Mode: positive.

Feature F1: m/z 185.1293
VS [over 60%]: m/z 44.0489 [C2H6N+]
S [25 to 60%]: m/z 43.0534 [C3H7+]
M [5 to 25%]: m/z 41.0375 [C3H5+], 55.0174 [C3H3O+], 72.0439 [C3H6NO+]
W [up to 5%]: m/z 58.0285 [C2H4NO+], 77.0386, 83.0131 [C4H3O2+]
ID: C9H17N2O2+; most likely C9H16N2O2 as [M+H]+. No structure assigned. Likely class: Carboxylic acids and derivatives. Observed at 2.5 min.

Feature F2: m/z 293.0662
VS [over 60%]: m/z 257.0441 [C14H9O5+ (2 H2O lost)]
S [25 to 60%]: m/z 215.0338 [C12H7O4+ (C2H6O3 lost)], 275.0554 [C14H11O6+ (H2O lost)]
M [5 to 25%]: m/z 233.0444 [C12H9O5+ (C2H4O2 lost)], 234.1115, 235.0222 [C11H7O6+ (C3H6O lost)]
W [up to 5%]: m/z 293.0649 [C14H13O7+ (precursor)]
ID: C14H13O7+; most likely C14H12O7 as [M+H]+. No structure assigned. Observed at 2.5 min.
Structure candidates for C14H12O7 [M+H]+, most likely first: 17% CC(=O)CC(O)c1coc2cc(O)cc(C(=O)O)c2c1=O | 83% other

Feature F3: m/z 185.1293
VS [over 60%]: m/z 44.0487 [C2H6N+], 72.0441 [C3H6NO+], 86.0960 [C5H12N+ (C4H5NO2 lost)]
S [25 to 60%]: m/z 114.0903 [C6H12NO+ (C3H5NO lost)]
M [5 to 25%]: m/z 43.0171 [C2H3O+], 56.0487 [C3H6N+], 57.0690 [C4H9+], 71.0847 [C5H11+], 81.0692 [C6H9+], 83.0115 [C4H3O2+], 94.0216, 95.0477 [C6H7O+ (C3H10N2O lost)], 98.9607, 112.1123 [C7H14N+ (C2H3NO2 lost)], 130.0657, 140.1067 [C8H14NO+ (CH3NO lost)]
W [up to 5%]: m/z 43.0529, 85.9936, 136.9821
ID: Composition C9H17N2O2+; not identified further. Likely class: Carboxylic acids and derivatives. Observed at 2.5 min.

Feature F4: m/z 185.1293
VS [over 60%]: m/z 44.0490 [C2H6N+]
S [25 to 60%]: m/z 43.0531 [C3H7+]
M [5 to 25%]: m/z 41.0383 [C3H5+], 42.0336 [C2H4N+], 55.0535 [C4H7+], 56.0502 [C3H6N+], 57.0560, 57.0690 [C4H9+], 72.0442 [C3H6NO+], 84.0805 [C5H10N+], 113.0338 [C4H5N2O2+ (C5H12 lost)]
W [up to 5%]: m/z 78.0427, 83.0136 [C4H3O2+]
ID: C9H17N2O2+; most likely C9H16N2O2 as [M+H]+. No structure assigned. Likely class: Carboxylic acids and derivatives. Observed at 2.5 min.

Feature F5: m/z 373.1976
VS [over 60%]: m/z 131.0811 [C5H11N2O2+]
S [25 to 60%]: m/z 113.0593 [C6H9O2+], 114.0537 [C5H8NO2+], 116.0698 [C5H10NO2+], 132.0648 [C5H10NO3+]
M [5 to 25%]: m/z 70.0636, 84.0437 [C4H6NO+], 86.0597 [C4H8NO+], 86.0960 [C5H12N+], 96.0440 [C5H6NO+], 132.1004 [C6H14NO2+], 148.0621, 149.0918 [C5H13N2O3+], 197.1282 [C10H17N2O2+], 224.1393
W [up to 5%]: m/z 103.0857, 118.0850 [C5H12NO2+], 196.1435, 261.1422 [C11H21N2O5+]
ID: C17H29N2O7+; most likely C17H28N2O7 as [M+H]+. No structure assigned. Likely class: Carboxylic acids and derivatives. Observed at 2.6 min.
Structure candidates for C17H28N2O7 [M+H]+, most likely first: 15% CC(=CC(=O)N(O)CCCC(N)C(=O)OCCC(C)=CC(=O)O)CCO (in silico) | 3% CC(=CC(=O)OCCC(C)=CC(=O)N(O)CCCC(N)C(=O)O)CCO (in silico) | 82% other

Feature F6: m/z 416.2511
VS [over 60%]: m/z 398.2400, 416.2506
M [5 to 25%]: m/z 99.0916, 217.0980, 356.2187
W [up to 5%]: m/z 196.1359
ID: No confident match or formula. Observed at 2.6 min.

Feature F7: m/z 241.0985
VS [over 60%]: m/z 213.0662 [C12H9N2O2+ (C2H4 lost)]
S [25 to 60%]: m/z 130.0651 [C9H8N+], 158.0599 [C10H8NO+ (C4H5NO lost)], 185.0714 [C11H9N2O+ (C3H4O lost)]
M [5 to 25%]: m/z 70.0645 [C4H8N+], 116.0489 [C8H6N+], 128.0488 [C9H6N+], 140.0494 [C10H6N+], 144.0445 [C9H6NO+ (C5H7NO lost)], 167.0603 [C11H7N2+ (C3H6O2 lost)], 172.0392 [C10H6NO2+ (C4H7N lost)], 184.0637, 186.0553 [C11H8NO2+ (C3H5N lost)], 195.0552 [C12H7N2O+ (C2H6O lost)]
W [up to 5%]: m/z 89.0381 [C7H5+], 103.0535, 157.0754, 186.0902
ID: C14H13N2O2+; most likely C14H12N2O2 as [M+H]+. No structure assigned. Observed at 2.7 min.

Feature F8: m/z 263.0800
VS [over 60%]: m/z 70.0652 [C4H8N+]
S [25 to 60%]: m/z 42.0354, 55.0532 [C4H7+], 56.0501 [C3H6N+], 67.0536 [C5H7+], 102.0477, 120.0785, 120.9987, 164.9263, 182.9337
M [5 to 25%]: m/z 91.0528 [C7H7+], 137.0172, 209.0016, 220.0816
ID: C14H12N2NaO2+; most likely C14H12N2O2 as [M+Na]+. No structure assigned. This ion alone may not settle the call. Observed at 2.7 min.

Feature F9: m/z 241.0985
VS [over 60%]: m/z 213.0656 [C12H9N2O2+ (C2H4 lost)]
S [25 to 60%]: m/z 116.0488 [C8H6N+], 130.0650 [C9H8N+], 158.0597 [C10H8NO+ (C4H5NO lost)], 172.0390 [C10H6NO2+ (C4H7N lost)], 185.0711 [C11H9N2O+ (C3H4O lost)]
M [5 to 25%]: m/z 70.0643 [C4H8N+], 128.0488 [C9H6N+], 140.0493 [C10H6N+], 144.0444 [C9H6NO+ (C5H7NO lost)], 167.0602 [C11H7N2+ (C3H6O2 lost)], 184.0634, 186.0553 [C11H8NO2+ (C3H5N lost)], 195.0553 [C12H7N2O+ (C2H6O lost)], 213.0993, 241.0974 [C14H13N2O2+ (precursor)]
W [up to 5%]: m/z 77.0383 [C6H5+], 89.0383 [C7H5+], 103.0528, 104.0488, 186.0925
ID: C14H13N2O2+; most likely C14H12N2O2 as [M+H]+. No structure assigned. Observed at 2.7 min.

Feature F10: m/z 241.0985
VS [over 60%]: m/z 213.0658 [C12H9N2O2+ (C2H4 lost)]
S [25 to 60%]: m/z 130.0650 [C9H8N+], 158.0593 [C10H8NO+ (C4H5NO lost)], 172.0390 [C10H6NO2+ (C4H7N lost)], 185.0712 [C11H9N2O+ (C3H4O lost)], 195.0550 [C12H7N2O+ (C2H6O lost)]
M [5 to 25%]: m/z 70.0645 [C4H8N+], 77.0390 [C6H5+], 89.0385 [C7H5+], 103.0540 [C8H7+], 116.0485 [C8H6N+], 128.0488 [C9H6N+], 140.0495 [C10H6N+], 144.0445 [C9H6NO+ (C5H7NO lost)], 167.0607 [C11H7N2+ (C3H6O2 lost)], 186.0552 [C11H8NO2+ (C3H5N lost)], 213.0983
W [up to 5%]: m/z 104.0484 [C7H6N+], 145.0510, 157.0753, 184.0634, 241.0965 [C14H13N2O2+ (precursor)]
ID: C14H13N2O2+; most likely C14H12N2O2 as [M+H]+. No structure assigned. Observed at 2.8 min.

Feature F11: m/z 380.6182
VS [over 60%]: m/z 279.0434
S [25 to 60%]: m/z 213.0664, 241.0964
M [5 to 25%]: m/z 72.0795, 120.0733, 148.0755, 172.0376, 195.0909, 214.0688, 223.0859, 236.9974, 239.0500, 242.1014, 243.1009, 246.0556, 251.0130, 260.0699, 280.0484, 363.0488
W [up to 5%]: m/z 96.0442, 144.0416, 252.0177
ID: Not annotated. Observed at 2.8 min.

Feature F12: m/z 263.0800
VS [over 60%]: m/z 43.0167 [C2H3O+], 131.0605 [C8H7N2+]
S [25 to 60%]: m/z 72.0522, 83.0137, 108.0513, 112.0391 [C5H6NO2+], 147.0154 [C5H4N2NaO2+], 149.0227, 151.0803, 169.0128, 175.0373, 203.0333, 207.0080, 263.0771 [C14H12N2NaO2+ (precursor)]
M [5 to 25%]: m/z 115.0516, 120.0802 [C8H10N+], 148.9287, 148.9933, 157.0774
W [up to 5%]: m/z 164.9266
ID: C14H12N2NaO2+; most likely C14H12N2O2 as [M+Na]+. No structure assigned. This ion alone may not settle the call. Observed at 2.8 min.

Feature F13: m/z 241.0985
VS [over 60%]: m/z 213.0659 [C12H9N2O2+ (C2H4 lost)]
S [25 to 60%]: m/z 130.0648 [C9H8N+], 158.0594 [C10H8NO+ (C4H5NO lost)], 172.0396 [C10H6NO2+ (C4H7N lost)], 185.0714 [C11H9N2O+ (C3H4O lost)]
M [5 to 25%]: m/z 70.0653 [C4H8N+], 116.0492 [C8H6N+], 128.0482 [C9H6N+], 140.0493 [C10H6N+], 144.0446 [C9H6NO+ (C5H7NO lost)], 167.0596 [C11H7N2+ (C3H6O2 lost)], 186.0555 [C11H8NO2+ (C3H5N lost)], 195.0540 [C12H7N2O+ (C2H6O lost)], 213.0998
W [up to 5%]: m/z 105.0341, 117.0581, 121.9510, 129.0561, 181.0405, 186.0930, 196.0734, 198.0810
ID: C14H13N2O2+; most likely C14H12N2O2 as [M+H]+. No structure assigned. Observed at 2.8 min.

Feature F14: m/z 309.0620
VS [over 60%]: m/z 231.0289 [C12H7O5+ (C2H6O3 lost)]
M [5 to 25%]: m/z 43.0170 [C2H3O+], 68.9968 [C3HO2+], 91.0534 [C7H7+], 119.0488 [C8H7O+], 143.0485 [C10H7O+], 147.0435 [C9H7O2+], 174.0311, 175.0386 [C10H7O3+], 202.0260 [C11H6O4+•], 203.0340 [C11H7O4+], 205.0134, 227.0338 [C13H7O4+ (CH6O4 lost)], 230.0211, 233.0080, 273.0394 [C14H9O6+ (2 H2O lost)]
W [up to 5%]: m/z 95.0125, 129.0325, 133.0276, 151.0018, 199.0393 [C12H7O3+]
ID: C14H13O8+; most likely C14H12O8 as [M+H]+. No structure assigned. Observed at 2.9 min.
Structure candidates for C14H12O8 [M+H]+, most likely first: 35% CC(=O)CC(O)c1coc2cc(O)c(O)c(C(=O)O)c2c1=O | 65% other

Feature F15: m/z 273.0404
VS [over 60%]: m/z 273.0406 [C14H9O6+ (precursor)]
S [25 to 60%]: m/z 201.0547 [C12H9O3+ (C2O3 lost)], 231.0288 [C12H7O5+ (C2H2O lost)], 255.0286
M [5 to 25%]: m/z 95.0491, 120.0424, 137.0223 [C7H5O3+], 173.0595 [C11H9O2+ (C3O4 lost)], 174.0301 [C10H6O3+•], 175.0370, 199.0381 [C12H7O3+ (C2H2O3 lost)], 203.0344 [C11H7O4+ (C3H2O2 lost)], 227.0344 [C13H7O4+ (CH2O2 lost)], 229.0516, 230.0204, 233.0081, 245.0448 [C13H9O5+ (CO lost)]
W [up to 5%]: m/z 41.0010 [C2HO+], 143.0468, 147.0423, 155.0482 [C11H7O+], 183.0453
ID: Composition C14H9O6+; not identified further. Possibly formed in the source. Observed at 2.9 min.

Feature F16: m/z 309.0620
VS [over 60%]: m/z 231.0288 [C12H7O5+ (C2H6O3 lost)]
M [5 to 25%]: m/z 43.0171 [C2H3O+], 68.9970 [C3HO2+], 91.0536 [C7H7+], 119.0489 [C8H7O+], 133.0277 [C8H5O2+], 147.0436 [C9H7O2+], 175.0384 [C10H7O3+], 202.0260, 203.0340 [C11H7O4+], 227.0337 [C13H7O4+ (CH6O4 lost)], 233.0078, 273.0393 [C14H9O6+ (2 H2O lost)]
W [up to 5%]: m/z 95.0127, 123.0071, 143.0488, 174.0312, 177.0186, 199.0386, 205.0133, 230.0208
ID: C14H13O8+; most likely C14H12O8 as [M+H]+. No structure assigned. Observed at 2.9 min.
Structure candidates for C14H12O8 [M+H]+, most likely first: 35% CC(=O)CC(O)c1coc2cc(O)c(O)c(C(=O)O)c2c1=O | 65% other

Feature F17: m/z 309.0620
VS [over 60%]: m/z 231.0290 [C12H7O5+ (C2H6O3 lost)]
M [5 to 25%]: m/z 43.0170 [C2H3O+], 68.9970 [C3HO2+], 91.0538 [C7H7+], 119.0488 [C8H7O+], 143.0486 [C10H7O+], 147.0436 [C9H7O2+], 174.0315, 175.0386 [C10H7O3+], 202.0261, 203.0342 [C11H7O4+], 205.0137, 227.0342 [C13H7O4+ (CH6O4 lost)], 233.0083, 273.0394 [C14H9O6+ (2 H2O lost)]
W [up to 5%]: m/z 77.0385, 171.0445, 199.0397 [C12H7O3+], 201.0549, 230.0210
ID: C14H13O8+; most likely C14H12O8 as [M+H]+. No structure assigned. Observed at 2.9 min.
Structure candidates for C14H12O8 [M+H]+, most likely first: 35% CC(=O)CC(O)c1coc2cc(O)c(O)c(C(=O)O)c2c1=O | 65% other

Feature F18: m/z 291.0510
VS [over 60%]: m/z 231.0287 [C12H7O5+ (C2H4O2 lost)]
S [25 to 60%]: m/z 55.0174 [C3H3O+], 89.0390 [C7H5+], 95.0129 [C5H3O2+], 175.0382 [C10H7O3+], 202.0275, 203.0333 [C11H7O4+ (C3H4O3 lost)]
M [5 to 25%]: m/z 67.0533, 77.0387 [C6H5+], 93.0324 [C6H5O+], 100.0752, 107.0123, 107.0361, 121.0285 [C7H5O2+], 128.0605 [C10H8+•], 143.0506, 147.0435 [C9H7O2+], 165.0288, 205.0137, 213.0186, 234.0127, 235.0724
ID: C14H11O7+; most likely C14H10O7 as [M+H]+. No structure assigned. Observed at 2.9 min.
Structure candidates for C14H10O7 [M+H]+, most likely first: 6% CC(=O)C=Cc1coc2cc(O)c(O)c(C(=O)O)c2c1=O | 4% Citromycetin, Cc1cc(=O)c2c(o1)-c1c(cc(O)c(O)c1C(=O)O)OC2 | 90% other

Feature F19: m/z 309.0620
VS [over 60%]: m/z 231.0286 [C12H7O5+ (C2H6O3 lost)]
M [5 to 25%]: m/z 43.0171 [C2H3O+], 68.9971 [C3HO2+], 91.0531 [C7H7+], 119.0489 [C8H7O+], 133.0275 [C8H5O2+], 147.0431 [C9H7O2+], 174.0317, 175.0381 [C10H7O3+], 203.0337 [C11H7O4+], 233.0079, 273.0401 [C14H9O6+ (2 H2O lost)]
W [up to 5%]: m/z 159.0437, 199.0399, 202.0264, 205.0131, 227.0341, 230.0208
ID: C14H13O8+; most likely C14H12O8 as [M+H]+. No structure assigned. Observed at 3.0 min.
Structure candidates for C14H12O8 [M+H]+, most likely first: 35% CC(=O)CC(O)c1coc2cc(O)c(O)c(C(=O)O)c2c1=O | 65% other

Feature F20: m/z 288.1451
VS [over 60%]: m/z 216.1226 [C10H18NO4+ (C3H4O2 lost)], 288.1444 [C13H22NO6+ (precursor)]
S [25 to 60%]: m/z 132.1014 [C6H14NO2+], 139.0376 [C7H7O3+], 170.1168 [C9H16NO2+], 270.1331 [C13H20NO5+ (H2O lost)]
M [5 to 25%]: m/z 84.0442 [C4H6NO+], 86.0951 [C5H12N+], 102.0548 [C4H8NO2+], 111.0431 [C6H7O2+], 152.1061 [C9H14NO+], 198.1143, 224.1294, 227.0425
W [up to 5%]: m/z 96.0445 [C5H6NO+], 107.0834, 110.0226, 157.0477, 213.0479, 242.1389
ID: C13H22NO6+; most likely C13H21NO6 as [M+H]+. No structure assigned. Likely class: Carboxylic acids and derivatives. Observed at 3.0 min.

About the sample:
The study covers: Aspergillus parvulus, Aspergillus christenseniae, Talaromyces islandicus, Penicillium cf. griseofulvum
Instrument: 6545 Q-TOF LC/MS
Data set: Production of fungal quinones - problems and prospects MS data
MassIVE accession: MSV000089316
